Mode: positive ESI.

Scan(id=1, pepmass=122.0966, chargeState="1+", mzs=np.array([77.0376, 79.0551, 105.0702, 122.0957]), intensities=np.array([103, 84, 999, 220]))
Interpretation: The ion is C8H12N+. Confidence 1.00. Retention time: 3.9 min.
Fragment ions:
  122.0957 C8H12N+ precursor
  105.0702 C8H9+ (NH3 lost)
  79.0551 C6H7+ (C2H5N lost)
  77.0376 C6H5+ (C2H7N lost)

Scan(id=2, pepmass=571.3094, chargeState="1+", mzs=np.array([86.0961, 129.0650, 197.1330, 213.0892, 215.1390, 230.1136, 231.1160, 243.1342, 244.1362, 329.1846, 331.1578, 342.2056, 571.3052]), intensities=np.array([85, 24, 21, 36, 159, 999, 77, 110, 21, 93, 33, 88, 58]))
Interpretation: C25H43N6O9+; most likely C25H42N6O9 as [M+H]+. No structure assigned. Likely class: Polypeptides. Confidence 0.95. Retention time: 2.0 min.
Fragment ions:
  571.3052 C25H43N6O9+ precursor
  342.2056 C21H28NO3+
  329.1846 C19H25N2O3+
  230.1136 C9H16N3O4+
  215.1390 C10H19N2O3+
  86.0961 C5H12N+
Chance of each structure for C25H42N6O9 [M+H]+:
  0.49 CCC(C)C(NC(=O)C(N)CCC(=O)O)C(=O)NC(C(=O)N1CCCC1C(=O)NC(CC(N)=O)C(=O)O)C(C)C
  0.51 something else

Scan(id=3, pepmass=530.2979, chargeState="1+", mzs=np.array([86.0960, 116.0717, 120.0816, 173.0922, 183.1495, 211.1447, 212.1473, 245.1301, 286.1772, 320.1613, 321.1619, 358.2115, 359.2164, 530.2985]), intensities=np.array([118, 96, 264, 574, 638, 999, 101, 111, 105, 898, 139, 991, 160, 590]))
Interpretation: C27H40N5O6+; most likely C27H39N5O6 as [M+H]+. No structure assigned. Likely class: Polypeptides. Confidence 0.97. Retention time: 2.3 min.
Fragment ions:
  530.2985 C27H40N5O6+ precursor
  358.2115 C20H28N3O3+
  245.1301 C19H17+
  211.1447 C11H19N2O2+
  183.1495 C10H19N2O+
  173.0922 C7H13N2O3+
  120.0816 C8H10N+
  86.0960 C5H12N+

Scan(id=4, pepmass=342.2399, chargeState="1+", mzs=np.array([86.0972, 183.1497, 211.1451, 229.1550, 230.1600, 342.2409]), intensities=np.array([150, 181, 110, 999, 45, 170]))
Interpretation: [M+H]+, C17H31N3O4, N1(C(=O)C(N)C(C)CC)CCCC1C(=O)NC(C(=O)O)C(C)CC, diprotin A [level 2] A positional isomer or stereoisomer could give the same spectrum. Compound class: Organic acids and derivatives > Carboxylic acids and derivatives. Retention time: 2.2 min.
Fragment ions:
  342.2409 C17H32N3O4+ precursor
  229.1550 C11H21N2O3+
  211.1451 C11H19N2O2+
  183.1497 C10H19N2O+
  86.0972 C5H12N+

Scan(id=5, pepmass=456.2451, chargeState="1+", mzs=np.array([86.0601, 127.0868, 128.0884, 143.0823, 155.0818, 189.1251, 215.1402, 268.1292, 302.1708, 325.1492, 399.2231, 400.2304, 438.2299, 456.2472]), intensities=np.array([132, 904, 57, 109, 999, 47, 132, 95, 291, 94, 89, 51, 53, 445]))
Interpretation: C20H34N5O7+; most likely C20H33N5O7 as [M+H]+. No structure assigned. Likely class: Polypeptides. Confidence 0.92. Retention time: 1.9 min.
Fragment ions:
  456.2472 C20H34N5O7+ precursor
  399.2231 C18H31N4O6+ (C2H3NO lost)
  325.1492 C14H21N4O5+
  302.1708 C13H24N3O5+
  268.1292 C12H18N3O4+
  215.1402 C13H17N3+•
  155.0818 C7H11N2O2+
  143.0823 C6H11N2O2+
  127.0868 C6H11N2O+
  86.0601 C4H8NO+

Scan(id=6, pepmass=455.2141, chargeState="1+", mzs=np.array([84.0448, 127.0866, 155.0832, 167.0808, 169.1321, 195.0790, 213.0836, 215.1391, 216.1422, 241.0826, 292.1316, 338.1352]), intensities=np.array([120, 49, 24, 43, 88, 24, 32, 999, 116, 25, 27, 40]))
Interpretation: C20H31N4O8+; most likely C20H30N4O8 as [M+H]+. No structure assigned. Confidence 0.95. Retention time: 1.9 min.
Fragment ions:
  215.1391 C10H19N2O3+
  169.1321 C9H17N2O+
  167.0808 C8H11N2O2+
  127.0866 C6H11N2O+
  84.0448 C4H6NO+
Chance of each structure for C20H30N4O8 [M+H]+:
  0.22 CC(C)C(NC(=O)C1CCCN1C(=O)C(CCC(=O)O)NC(=O)C1CCC(=O)N1)C(=O)O (in silico)
  0.78 something else

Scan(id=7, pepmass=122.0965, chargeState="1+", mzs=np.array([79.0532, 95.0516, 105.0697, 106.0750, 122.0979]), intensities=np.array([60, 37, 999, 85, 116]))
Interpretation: The ion is C8H12N+. Likely class: Benzene and substituted derivatives. Confidence 1.00. Retention time: 4.2 min.
Fragment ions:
  105.0697 C8H9+ (NH3 lost)
  79.0532 C6H7+ (C2H5N lost)

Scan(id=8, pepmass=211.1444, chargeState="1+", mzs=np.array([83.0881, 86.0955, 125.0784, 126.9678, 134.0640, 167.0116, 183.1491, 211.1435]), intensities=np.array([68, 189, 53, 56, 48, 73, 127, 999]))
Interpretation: C11H19N2O2+; most likely C11H18N2O2 as [M+H]+. No structure assigned. Likely class: Carboxylic acids and derivatives. Confidence 0.95. Retention time: 6.7 min.
Fragment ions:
  211.1435 C11H19N2O2+ precursor
  183.1491 C10H19N2O+ (CO lost)
  86.0955 C5H12N+
Chance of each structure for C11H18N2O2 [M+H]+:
  0.37 Cyclo(proline-leucine), CC(C)CC1NC(=O)C2CCCN2C1=O
  0.63 something else

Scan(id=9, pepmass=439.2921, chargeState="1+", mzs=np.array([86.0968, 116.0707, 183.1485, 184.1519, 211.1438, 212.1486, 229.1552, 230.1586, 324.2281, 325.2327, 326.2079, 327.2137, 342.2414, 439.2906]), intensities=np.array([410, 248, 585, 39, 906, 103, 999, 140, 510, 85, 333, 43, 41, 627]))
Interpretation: C22H39N4O5+; most likely C22H38N4O5 as [M+H]+. No structure assigned. Likely class: Polypeptides. Confidence 0.97. Retention time: 2.3 min.
Fragment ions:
  439.2906 C22H39N4O5+ precursor
  324.2281 C17H30N3O3+
  229.1552 C11H21N2O3+
  211.1438 C11H19N2O2+
  183.1485 C10H19N2O+
  116.0707 C5H10NO2+
  86.0968 C5H12N+
Chance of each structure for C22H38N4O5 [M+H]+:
  0.07 CC(C)CC(N)C(=O)N1CCCC1C(=O)NC(CC(C)C)C(=O)N1CCCC1C(=O)O (in silico)
  0.04 CCC(C)C(N)C(=O)N1CCCC1C(=O)NC(CC(C)C)C(=O)N1CCCC1C(=O)O (in silico)
  0.03 CCC(C)C(NC(=O)C1CCCN1C(=O)C(N)CC(C)C)C(=O)N1CCCC1C(=O)O (in silico)
  0.86 something else

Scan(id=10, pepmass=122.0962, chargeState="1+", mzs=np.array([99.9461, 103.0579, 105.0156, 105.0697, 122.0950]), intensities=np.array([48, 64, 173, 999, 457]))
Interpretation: The ion is C8H12N+. Confidence 1.00. Retention time: 3.8 min.
Fragment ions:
  122.0950 C8H12N+ precursor
  105.0697 C8H9+ (NH3 lost)

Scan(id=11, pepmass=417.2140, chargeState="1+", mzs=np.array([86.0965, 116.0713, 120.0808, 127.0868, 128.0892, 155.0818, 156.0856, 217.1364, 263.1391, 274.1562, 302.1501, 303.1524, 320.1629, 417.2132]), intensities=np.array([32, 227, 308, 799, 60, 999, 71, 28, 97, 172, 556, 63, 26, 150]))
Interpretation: C21H29N4O5+; most likely C21H28N4O5 as [M+H]+. No structure assigned. Likely class: Polypeptides. Confidence 0.97. Retention time: 2.2 min.
Fragment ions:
  417.2132 C21H29N4O5+ precursor
  302.1501 C16H20N3O3+
  263.1391 C14H19N2O3+
  155.0818 C7H11N2O2+
  127.0868 C6H11N2O+
  120.0808 C8H10N+
  116.0713 C5H10NO2+
Chance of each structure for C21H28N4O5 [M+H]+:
  0.21 NCC(=O)N1CCCC1C(=O)NC(Cc1ccccc1)C(=O)N1CCCC1C(=O)O (in silico)
  0.79 something else

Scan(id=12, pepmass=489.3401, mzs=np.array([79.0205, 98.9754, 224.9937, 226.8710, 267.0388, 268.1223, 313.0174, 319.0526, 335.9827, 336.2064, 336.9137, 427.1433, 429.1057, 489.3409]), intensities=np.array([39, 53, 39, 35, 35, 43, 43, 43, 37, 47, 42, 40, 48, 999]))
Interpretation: Unassigned. Retention time: 4.5 min.

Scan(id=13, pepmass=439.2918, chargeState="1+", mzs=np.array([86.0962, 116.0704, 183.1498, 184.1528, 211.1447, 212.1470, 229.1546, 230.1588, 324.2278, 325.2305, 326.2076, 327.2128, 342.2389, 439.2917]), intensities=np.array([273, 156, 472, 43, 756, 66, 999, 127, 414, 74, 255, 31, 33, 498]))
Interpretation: C22H39N4O5+; most likely C22H38N4O5 as [M+H]+. No structure assigned. Likely class: Polypeptides. Confidence 0.98. Retention time: 2.3 min.
Fragment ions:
  439.2917 C22H39N4O5+ precursor
  326.2076 C16H28N3O4+
  324.2278 C17H30N3O3+
  229.1546 C11H21N2O3+
  211.1447 C11H19N2O2+
  183.1498 C10H19N2O+
  116.0704 C5H10NO2+
  86.0962 C5H12N+
Chance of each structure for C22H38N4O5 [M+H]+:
  0.07 CC(C)CC(N)C(=O)N1CCCC1C(=O)NC(CC(C)C)C(=O)N1CCCC1C(=O)O (in silico)
  0.04 CCC(C)C(N)C(=O)N1CCCC1C(=O)NC(CC(C)C)C(=O)N1CCCC1C(=O)O (in silico)
  0.03 CCC(C)C(NC(=O)C1CCCN1C(=O)C(N)CC(C)C)C(=O)N1CCCC1C(=O)O (in silico)
  0.86 something else

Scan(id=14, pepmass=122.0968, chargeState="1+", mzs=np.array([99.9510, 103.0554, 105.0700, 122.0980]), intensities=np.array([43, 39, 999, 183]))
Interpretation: The ion is C8H12N+. Confidence 1.00. Retention time: 5.0 min.
Fragment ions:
  105.0700 C8H9+ (NH3 lost)

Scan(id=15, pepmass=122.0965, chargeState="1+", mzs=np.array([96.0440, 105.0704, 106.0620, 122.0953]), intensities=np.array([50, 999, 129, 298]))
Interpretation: The ion is C8H12N+. Confidence 1.00. Retention time: 4.2 min.
Fragment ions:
  122.0953 C8H12N+ precursor
  105.0704 C8H9+ (NH3 lost)

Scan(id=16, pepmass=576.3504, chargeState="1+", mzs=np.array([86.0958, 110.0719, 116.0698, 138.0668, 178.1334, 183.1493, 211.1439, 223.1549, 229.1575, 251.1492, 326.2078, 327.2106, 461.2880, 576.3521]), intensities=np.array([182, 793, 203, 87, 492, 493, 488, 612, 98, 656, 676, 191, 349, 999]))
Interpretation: C28H46N7O6+; most likely C28H45N7O6 as [M+H]+. No structure assigned. Likely class: Polypeptides. Confidence 0.97. Retention time: 2.3 min.
Fragment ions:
  576.3521 C28H46N7O6+ precursor
  229.1575 C16H21O+
  211.1439 C11H19N2O2+
  183.1493 C10H19N2O+
  178.1334 C10H16N3+
  116.0698 C5H10NO2+
  110.0719 C5H8N3+
  86.0958 C5H12N+
Chance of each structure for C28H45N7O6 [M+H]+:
  0.13 CC(C)CC(NC(=O)C1CCCN1C(=O)C(CC(C)C)NC(=O)C(N)Cc1cnc[nH]1)C(=O)N1CCCC1C(=O)O
  0.04 CCC(C)C(NC(=O)C1CCCN1C(=O)C(NC(=O)C(N)Cc1cnc[nH]1)C(C)CC)C(=O)N1CCCC1C(=O)O (in silico)
  0.03 CCC(C)C(NC(=O)C(N)Cc1cnc[nH]1)C(=O)N1CCCC1C(=O)NC(CC(C)C)C(=O)N1CCCC1C(=O)O (in silico)
  0.80 something else

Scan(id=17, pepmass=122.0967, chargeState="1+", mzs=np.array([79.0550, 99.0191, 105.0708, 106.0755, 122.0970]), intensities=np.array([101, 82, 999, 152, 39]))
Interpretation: The ion is C8H12N+. Confidence 1.00. Retention time: 3.8 min.
Fragment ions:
  122.0970 C8H12N+ precursor
  105.0708 C8H9+ (NH3 lost)
  79.0550 C6H7+ (C2H5N lost)

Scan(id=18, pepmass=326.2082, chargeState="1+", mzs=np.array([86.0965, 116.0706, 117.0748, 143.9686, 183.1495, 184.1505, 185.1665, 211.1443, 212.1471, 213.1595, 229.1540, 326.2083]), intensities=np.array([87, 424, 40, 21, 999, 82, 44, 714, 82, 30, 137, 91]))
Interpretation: C16H28N3O4+; most likely C16H27N3O4 as [M+H]+. No structure assigned. Confidence 0.98. Retention time: 1.9 min.
Fragment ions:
  326.2083 C16H28N3O4+ precursor
  229.1540 C11H21N2O3+ (C5H7NO lost)
  211.1443 C11H19N2O2+
  183.1495 C10H19N2O+
  116.0706 C5H10NO2+
  86.0965 C5H12N+
Chance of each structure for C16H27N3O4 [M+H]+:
  0.47 Pro-Ile-Pro, CCC(C)C(NC(=O)C1CCCN1)C(=O)N1CCCC1C(=O)O
  0.14 Pro-Leu-Pro, CC(C)CC(NC(=O)C1CCCN1)C(=O)N1CCCC1C(=O)O
  0.39 something else

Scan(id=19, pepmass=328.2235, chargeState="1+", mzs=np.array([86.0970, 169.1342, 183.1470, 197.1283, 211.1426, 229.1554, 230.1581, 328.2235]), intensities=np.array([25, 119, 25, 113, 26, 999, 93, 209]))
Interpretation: C16H30N3O4+; most likely C16H29N3O4 as [M+H]+. No structure assigned. Likely class: Carboxylic acids and derivatives. Confidence 0.99. Retention time: 2.0 min.
Fragment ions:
  328.2235 C16H30N3O4+ precursor
  229.1554 C11H21N2O3+ (C5H9NO lost)
  197.1283 C10H17N2O2+
  169.1342 C9H17N2O+
Chance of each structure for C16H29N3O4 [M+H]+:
  0.50 Diprotin B, CC(C)CC(NC(=O)C1CCCN1C(=O)C(N)C(C)C)C(=O)O
  0.31 CCC(C)C(NC(=O)C1CCCN1C(=O)C(N)C(C)C)C(=O)O
  0.19 something else

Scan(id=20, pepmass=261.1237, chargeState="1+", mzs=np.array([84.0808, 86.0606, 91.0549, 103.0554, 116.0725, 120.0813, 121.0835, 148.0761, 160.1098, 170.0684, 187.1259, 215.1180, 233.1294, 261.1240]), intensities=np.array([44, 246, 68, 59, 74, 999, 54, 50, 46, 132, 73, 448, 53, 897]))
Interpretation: The ion is C14H17N2O3+. Likely class: Carboxylic acids and derivatives. Confidence 1.00. Retention time: 2.0 min.
Fragment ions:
  261.1240 C14H17N2O3+ precursor
  233.1294 C13H17N2O2+ (CO lost)
  215.1180 C13H15N2O+ (CH2O2 lost)
  170.0684 C7H10N2O3+•
  148.0761 C9H10NO+
  120.0813 C8H10N+
  91.0549 C7H7+
  86.0606 C4H8NO+
  84.0808 C5H10N+

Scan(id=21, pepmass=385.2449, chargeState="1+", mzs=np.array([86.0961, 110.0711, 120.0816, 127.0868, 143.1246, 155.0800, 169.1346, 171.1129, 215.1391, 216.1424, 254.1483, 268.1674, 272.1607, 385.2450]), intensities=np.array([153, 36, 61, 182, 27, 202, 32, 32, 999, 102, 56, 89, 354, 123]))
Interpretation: The ion is C18H33N4O5+. Likely class: Polypeptides. Possibly formed in the source. Confidence 1.00. Retention time: 2.1 min.
Fragment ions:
  385.2450 C18H33N4O5+ precursor
  272.1607 C12H22N3O4+
  254.1483 C12H20N3O3+
  215.1391 C10H19N2O3+
  155.0800 C7H11N2O2+
  127.0868 C6H11N2O+
  120.0816 C8H10N+
  86.0961 C5H12N+

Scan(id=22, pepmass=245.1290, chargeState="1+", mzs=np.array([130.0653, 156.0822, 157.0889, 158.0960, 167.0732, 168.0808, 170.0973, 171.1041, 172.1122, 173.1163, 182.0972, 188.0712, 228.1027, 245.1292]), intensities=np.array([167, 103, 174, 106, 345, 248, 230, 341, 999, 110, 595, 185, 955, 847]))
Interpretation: The ion is C14H17N2O2+. Likely class: Harmala alkaloids. Confidence 1.00. Retention time: 2.1 min.
Fragment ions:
  245.1292 C14H17N2O2+ precursor
  228.1027 C14H14NO2+ (NH3 lost)
  188.0712 C11H10NO2+ (C3H7N lost)
  182.0972 C13H12N+ (CH5NO2 lost)
  172.1122 C12H14N+ (C2H3NO2 lost)
  171.1041 C12H13N+•
  168.0808 C12H10N+ (C2H7NO2 lost)
  167.0732 C12H9N+•
  158.0960 C11H12N+ (C3H5NO2 lost)
  157.0889 C11H11N+•
  130.0653 C9H8N+

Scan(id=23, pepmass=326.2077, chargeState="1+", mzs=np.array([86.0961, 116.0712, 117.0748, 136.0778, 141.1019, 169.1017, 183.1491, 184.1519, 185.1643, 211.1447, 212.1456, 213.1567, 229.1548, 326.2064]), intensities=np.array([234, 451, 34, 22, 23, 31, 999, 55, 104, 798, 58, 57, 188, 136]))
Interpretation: C16H28N3O4+; most likely C16H27N3O4 as [M+H]+. No structure assigned. Confidence 0.98. Retention time: 1.9 min.
Fragment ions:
  326.2064 C16H28N3O4+ precursor
  229.1548 C11H21N2O3+ (C5H7NO lost)
  211.1447 C11H19N2O2+
  185.1643 C10H21N2O+
  183.1491 C10H19N2O+
  116.0712 C5H10NO2+
  86.0961 C5H12N+
Chance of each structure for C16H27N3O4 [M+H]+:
  0.47 Pro-Ile-Pro, CCC(C)C(NC(=O)C1CCCN1)C(=O)N1CCCC1C(=O)O
  0.14 Pro-Leu-Pro, CC(C)CC(NC(=O)C1CCCN1)C(=O)N1CCCC1C(=O)O
  0.39 something else

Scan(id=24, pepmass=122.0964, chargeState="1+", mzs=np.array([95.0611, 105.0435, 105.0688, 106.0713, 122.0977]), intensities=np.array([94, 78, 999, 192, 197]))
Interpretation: The ion is C8H12N+. Confidence 1.00. Retention time: 5.0 min.
Fragment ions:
  105.0688 C8H9+ (NH3 lost)

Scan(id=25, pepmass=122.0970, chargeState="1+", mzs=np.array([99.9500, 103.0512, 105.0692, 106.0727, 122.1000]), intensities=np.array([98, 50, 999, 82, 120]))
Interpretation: The ion is C8H12N+. Likely class: Benzene and substituted derivatives. Confidence 1.00. Retention time: 4.3 min.
Fragment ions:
  105.0692 C8H9+ (NH3 lost)

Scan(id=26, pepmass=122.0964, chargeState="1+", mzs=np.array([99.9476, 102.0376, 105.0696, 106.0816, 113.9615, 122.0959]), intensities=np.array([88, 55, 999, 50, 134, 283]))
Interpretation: The ion is C8H12N+. Likely class: Benzene and substituted derivatives. Confidence 0.99. Retention time: 4.3 min.
Fragment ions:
  122.0959 C8H12N+ precursor
  105.0696 C8H9+ (NH3 lost)

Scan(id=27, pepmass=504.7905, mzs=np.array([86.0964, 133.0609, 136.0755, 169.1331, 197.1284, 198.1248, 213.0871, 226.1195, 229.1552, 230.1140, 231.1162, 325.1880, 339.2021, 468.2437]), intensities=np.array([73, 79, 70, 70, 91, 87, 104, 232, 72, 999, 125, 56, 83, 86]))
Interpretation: No annotation. Retention time: 2.3 min.

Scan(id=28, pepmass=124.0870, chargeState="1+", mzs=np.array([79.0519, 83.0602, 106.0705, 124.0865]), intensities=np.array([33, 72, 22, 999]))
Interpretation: The ion is C6H10N3+. Confidence 0.99. Retention time: 7.5 min.
Fragment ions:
  124.0865 C6H10N3+ precursor
  83.0602 C4H7N2+ (C2H3N lost)

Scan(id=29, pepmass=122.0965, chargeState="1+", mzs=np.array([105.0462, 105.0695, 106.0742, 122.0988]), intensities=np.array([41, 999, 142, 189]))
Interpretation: The ion is C8H12N+. Likely class: Benzene and substituted derivatives. Confidence 0.99. Retention time: 4.0 min.
Fragment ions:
  105.0695 C8H9+ (NH3 lost)

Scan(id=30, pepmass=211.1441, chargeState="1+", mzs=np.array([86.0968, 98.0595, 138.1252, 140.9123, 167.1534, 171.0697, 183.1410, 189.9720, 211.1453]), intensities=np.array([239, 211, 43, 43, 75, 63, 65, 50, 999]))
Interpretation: C11H19N2O2+; most likely C11H18N2O2 as [M+H]+. No structure assigned. Likely class: Carboxylic acids and derivatives. Confidence 0.97. Retention time: 4.6 min.
Fragment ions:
  211.1453 C11H19N2O2+ precursor
  167.1534 C10H19N2+ (CO2 lost)
  98.0595 C5H8NO+
  86.0968 C5H12N+
Chance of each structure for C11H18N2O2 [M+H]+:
  0.21 Cyclo(proline-leucine), CC(C)CC1NC(=O)C2CCCN2C1=O
  0.79 something else

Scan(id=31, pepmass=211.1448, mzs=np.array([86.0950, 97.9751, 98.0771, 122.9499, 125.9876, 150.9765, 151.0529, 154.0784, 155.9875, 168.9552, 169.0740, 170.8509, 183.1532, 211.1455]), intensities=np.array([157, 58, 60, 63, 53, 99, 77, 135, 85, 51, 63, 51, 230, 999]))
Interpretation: No annotation. Retention time: 4.0 min.

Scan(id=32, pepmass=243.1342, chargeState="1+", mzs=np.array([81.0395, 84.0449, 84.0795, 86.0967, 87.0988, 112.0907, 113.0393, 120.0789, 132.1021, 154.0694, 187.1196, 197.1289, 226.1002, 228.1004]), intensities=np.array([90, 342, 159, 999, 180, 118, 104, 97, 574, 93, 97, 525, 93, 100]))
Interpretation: The ion is C11H19N2O4+. Confidence 1.00. Retention time: 2.0 min.
Fragment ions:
  197.1289 C10H17N2O2+ (CH2O2 lost)
  132.1021 C6H14NO2+
  113.0393 C9H5+
  86.0967 C5H12N+
  84.0795 C5H10N+
  84.0449 C4H6NO+

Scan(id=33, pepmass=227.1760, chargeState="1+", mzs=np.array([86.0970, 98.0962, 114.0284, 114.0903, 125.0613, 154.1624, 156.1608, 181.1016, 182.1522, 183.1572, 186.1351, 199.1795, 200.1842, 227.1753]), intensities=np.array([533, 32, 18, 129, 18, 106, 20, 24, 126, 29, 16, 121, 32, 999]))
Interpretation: C12H23N2O2+; most likely C12H22N2O2 as [M+H]+. No structure assigned. Likely class: Carboxylic acids and derivatives. Confidence 0.97. Retention time: 2.5 min.
Fragment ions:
  227.1753 C12H23N2O2+ precursor
  199.1795 C11H23N2O+ (CO lost)
  182.1522 C11H20NO+ (CH3NO lost)
  114.0903 C6H12NO+
  98.0962 C6H12N+
  86.0970 C5H12N+
Chance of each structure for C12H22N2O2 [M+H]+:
  0.51 Cyclo(L-leucyl-leucyl), CC(C)CC1NC(=O)C(CC(C)C)NC1=O
  0.04 Cyclo-(Leu-Ile), CCC(C)C1N=C(O)C(CC(C)C)N=C1O
  0.45 something else

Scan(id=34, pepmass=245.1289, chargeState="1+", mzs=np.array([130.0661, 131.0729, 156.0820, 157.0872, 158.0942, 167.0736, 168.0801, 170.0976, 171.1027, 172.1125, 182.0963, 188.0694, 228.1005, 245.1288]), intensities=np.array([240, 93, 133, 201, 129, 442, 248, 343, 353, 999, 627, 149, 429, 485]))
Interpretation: The ion is C14H17N2O2+. Confidence 1.00. Retention time: 2.1 min.
Fragment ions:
  245.1288 C14H17N2O2+ precursor
  228.1005 C14H14NO2+ (NH3 lost)
  188.0694 C11H10NO2+ (C3H7N lost)
  182.0963 C13H12N+ (CH5NO2 lost)
  172.1125 C12H14N+ (C2H3NO2 lost)
  171.1027 C12H13N+•
  168.0801 C12H10N+ (C2H7NO2 lost)
  167.0736 C12H9N+•
  157.0872 C11H11N+•

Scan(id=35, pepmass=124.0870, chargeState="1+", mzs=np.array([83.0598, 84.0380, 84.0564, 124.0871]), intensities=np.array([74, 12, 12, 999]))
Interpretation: The ion is C6H10N3+. Confidence 1.00. Retention time: 8.6 min.
Fragment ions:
  124.0871 C6H10N3+ precursor
  84.0564 C3H6N3+ (C3H4 lost)
  83.0598 C4H7N2+ (C2H3N lost)

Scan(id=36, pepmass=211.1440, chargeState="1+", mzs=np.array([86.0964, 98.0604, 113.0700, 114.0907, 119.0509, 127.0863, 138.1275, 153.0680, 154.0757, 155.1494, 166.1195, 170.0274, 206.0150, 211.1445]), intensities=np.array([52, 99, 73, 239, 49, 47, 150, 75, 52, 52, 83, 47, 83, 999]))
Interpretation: Cyclo(proline-leucine), CC(C)CC1NC(=O)C2CCCN2C1=O or a close isomer (C11H18N2O2, [M+H]+). Likely class: Carboxylic acids and derivatives. Confidence 1.00. Retention time: 3.0 min.
Fragment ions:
  211.1445 C11H19N2O2+ precursor
  138.1275 C9H16N+ (C2H3NO2 lost)
  127.0863 C6H11N2O+ (C5H8O lost)
  114.0907 C6H12NO+ (C5H7NO lost)
  113.0700 C5H9N2O+ (C6H10O lost)
  98.0604 C5H8NO+
  86.0964 C5H12N+
Chance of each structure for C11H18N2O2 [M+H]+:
  0.43 Cyclo(proline-leucine), CC(C)CC1NC(=O)C2CCCN2C1=O
  0.05 CCCCC1NC(=O)C2CCCN2C1=O
  0.52 something else

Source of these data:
Study organism: Homo sapiens
Mass spectrometer: maXis
Extract: SPE, 100% methanol elution
Setting: aerobic
Material: culture supernatant
Method: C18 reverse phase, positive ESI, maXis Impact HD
Medium: brain heart infusion broth
Strain: Microbacterium sp. F0373
Title: HMP cultures full set
Tags: bacteria, cultures, gut
Repository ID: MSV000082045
